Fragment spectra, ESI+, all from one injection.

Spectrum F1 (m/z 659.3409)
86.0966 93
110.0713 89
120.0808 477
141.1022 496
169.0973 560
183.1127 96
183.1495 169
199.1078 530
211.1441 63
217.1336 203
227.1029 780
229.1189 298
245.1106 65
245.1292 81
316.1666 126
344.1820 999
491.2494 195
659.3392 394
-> C32H47N6O9+; most likely C32H46N6O9 as [M+H]+. No structure assigned. Confidence 0.97. Retention 2.6 min.
Chance of each structure for C32H46N6O9 [M+H]+: CC(N)C(=O)N1CCCC1C(=O)NC(Cc1ccccc1)C(=O)N1CCCC1C(=O)NC(CCC(=O)O)C(=O)NC(C(=O)O)C(C)C (in silico): 0.23 | something else: 0.77
Annotated peaks: 86.0966 C5H12N+ | 110.0713 C5H8N3+ | 120.0808 C8H10N+ | 141.1022 C7H13N2O+ | 169.0973 C8H13N2O2+ | 183.1127 C9H15N2O2+ | 183.1495 C10H19N2O+ | 199.1078 C9H15N2O3+ | 211.1441 C11H19N2O2+ | 217.1336 C13H17N2O+ | 245.1106 C5H17N4O7+ | 245.1292 C14H17N2O2+ | 316.1666 C17H22N3O3+ | 344.1820 C15H26N3O6+ | 491.2494 C24H35N4O7+ | 659.3392 precursor

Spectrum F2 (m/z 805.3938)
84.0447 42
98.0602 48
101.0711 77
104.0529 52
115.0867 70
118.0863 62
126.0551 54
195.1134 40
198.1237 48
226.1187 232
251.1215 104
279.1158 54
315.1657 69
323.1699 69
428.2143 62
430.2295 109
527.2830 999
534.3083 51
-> C37H57N8O10S+; most likely C37H56N8O10S as [M+H]+. No structure assigned. Confidence 0.93. Retention 2.6 min.
Chance of each structure for C37H56N8O10S [M+H]+: CSCCC(N)C(=O)NC(Cc1ccccc1)C(=O)N1CCCC1C(=O)N1CCCC1C(=O)NC(CCC(N)=O)C(=O)NC(CO)C(=O)NC(C(=O)O)C(C)C (in silico): 0.19 | something else: 0.81
Annotated peaks: 84.0447 C4H6NO+ | 98.0602 C5H8NO+ | 101.0711 C4H9N2O+ | 104.0529 C4H10NS+ | 115.0867 C5H11N2O+ | 118.0863 C5H12NO2+ | 126.0551 C6H8NO2+ | 198.1237 C9H16N3O2+ | 226.1187 C10H16N3O3+

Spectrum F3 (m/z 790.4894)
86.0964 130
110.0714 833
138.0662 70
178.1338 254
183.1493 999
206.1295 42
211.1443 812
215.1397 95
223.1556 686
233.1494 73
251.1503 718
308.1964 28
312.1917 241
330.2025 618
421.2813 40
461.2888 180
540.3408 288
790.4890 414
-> No annotation. Retention 2.7 min.

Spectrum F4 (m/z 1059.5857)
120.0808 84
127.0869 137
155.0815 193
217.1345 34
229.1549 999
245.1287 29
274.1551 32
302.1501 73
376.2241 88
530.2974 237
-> Composition C54H79N10O12+; not identified further. Confidence 0.96. Retention 2.9 min.
Chance of each structure for C27H39N5O6 [2M+H]+: CCC(C)C(NC(=O)C1CCCN1C(=O)C(Cc1ccccc1)NC(=O)C1CCCN1C(=O)CN)C(=O)O: 0.30 | CC(C)CC(NC(=O)C1CCCN1C(=O)C(Cc1ccccc1)NC(=O)C1CCCN1C(=O)CN)C(=O)O: 0.21 | something else: 0.49
Annotated peaks: 120.0808 C8H10N+ | 127.0869 C6H11N2O+ | 155.0815 C7H11N2O2+ | 229.1549 C11H21N2O3+ | 302.1501 C16H20N3O3+

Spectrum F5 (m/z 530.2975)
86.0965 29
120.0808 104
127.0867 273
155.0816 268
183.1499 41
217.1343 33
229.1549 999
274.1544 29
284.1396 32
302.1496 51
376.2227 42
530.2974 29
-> C27H40N5O6+; most likely C27H39N5O6 as [M+H]+. No structure assigned. Class: Polypeptides. Confidence 0.97. Retention 2.9 min.
Chance of each structure for C27H39N5O6 [M+H]+: CCC(C)C(NC(=O)C1CCCN1C(=O)C(Cc1ccccc1)NC(=O)C1CCCN1C(=O)CN)C(=O)O: 0.49 | CC(C)CC(NC(=O)C1CCCN1C(=O)C(Cc1ccccc1)NC(=O)C1CCCN1C(=O)CN)C(=O)O: 0.21 | something else: 0.30
Annotated peaks: 120.0808 C8H10N+ | 127.0867 C6H11N2O+ | 155.0816 C7H11N2O2+ | 183.1499 C10H19N2O+ | 229.1549 C11H21N2O3+ | 302.1496 C16H20N3O3+ | 376.2227 C20H30N3O4+ | 530.2974 precursor

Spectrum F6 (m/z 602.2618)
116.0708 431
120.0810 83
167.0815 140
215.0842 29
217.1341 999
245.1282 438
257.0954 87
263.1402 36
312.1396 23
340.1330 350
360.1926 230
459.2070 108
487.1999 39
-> C29H40N5O7S+; most likely C29H39N5O7S as [M+H]+. No structure assigned. Confidence 1.00. Retention 3.1 min.
Chance of each structure for C29H39N5O7S [M+H]+: CSCCC(NC(=O)C1CCC(=O)N1)C(=O)N1CCCC1C(=O)NC(Cc1ccccc1)C(=O)N1CCCC1C(=O)O (in silico): 0.22 | something else: 0.78
Annotated peaks: 116.0708 C5H10NO2+ | 120.0810 C8H10N+ | 167.0815 C8H11N2O2+ | 217.1341 C13H17N2O+ | 245.1282 C14H17N2O2+ | 340.1330 C15H22N3O4S+ | 459.2070 C23H31N4O4S+

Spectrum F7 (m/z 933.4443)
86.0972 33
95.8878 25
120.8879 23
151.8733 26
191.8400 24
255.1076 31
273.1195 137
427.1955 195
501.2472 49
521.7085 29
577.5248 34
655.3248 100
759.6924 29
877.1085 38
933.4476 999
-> No confident match or formula. Retention 3.2 min.

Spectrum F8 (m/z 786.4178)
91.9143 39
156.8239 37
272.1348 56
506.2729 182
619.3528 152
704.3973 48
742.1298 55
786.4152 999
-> No confident match or formula. Retention 3.3 min.

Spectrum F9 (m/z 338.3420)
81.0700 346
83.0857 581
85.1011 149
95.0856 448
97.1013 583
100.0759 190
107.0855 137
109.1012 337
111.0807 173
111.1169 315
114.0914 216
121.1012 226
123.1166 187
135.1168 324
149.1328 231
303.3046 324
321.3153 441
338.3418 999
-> Composition C22H44NO+; not identified further. Confidence 1.00. Retention 5.6 min.
Annotated peaks: 81.0700 C6H9+ | 83.0857 C6H11+ | 85.1011 C6H13+ | 95.0856 C7H11+ | 97.1013 C7H13+ | 100.0759 C5H10NO+ | 107.0855 C8H11+ | 109.1012 C8H13+ | 111.0807 C7H11O+ | 111.1169 C8H15+ | 114.0914 C6H12NO+ | 121.1012 C9H13+ | 123.1166 C9H15+ | 135.1168 C10H15+ | 149.1328 C11H17+ | 303.3046 C22H39+ loss of H2O + NH3 | 321.3153 C22H41O+ loss of NH3 | 338.3418 precursor

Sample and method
Acquired on: Q Exactive
Study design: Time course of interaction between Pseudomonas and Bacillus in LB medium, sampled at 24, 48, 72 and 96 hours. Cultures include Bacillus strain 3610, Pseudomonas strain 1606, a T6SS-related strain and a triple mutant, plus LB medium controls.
Sample: run type: medium control; medium: LB
Dataset: Pseud Bac timecourse
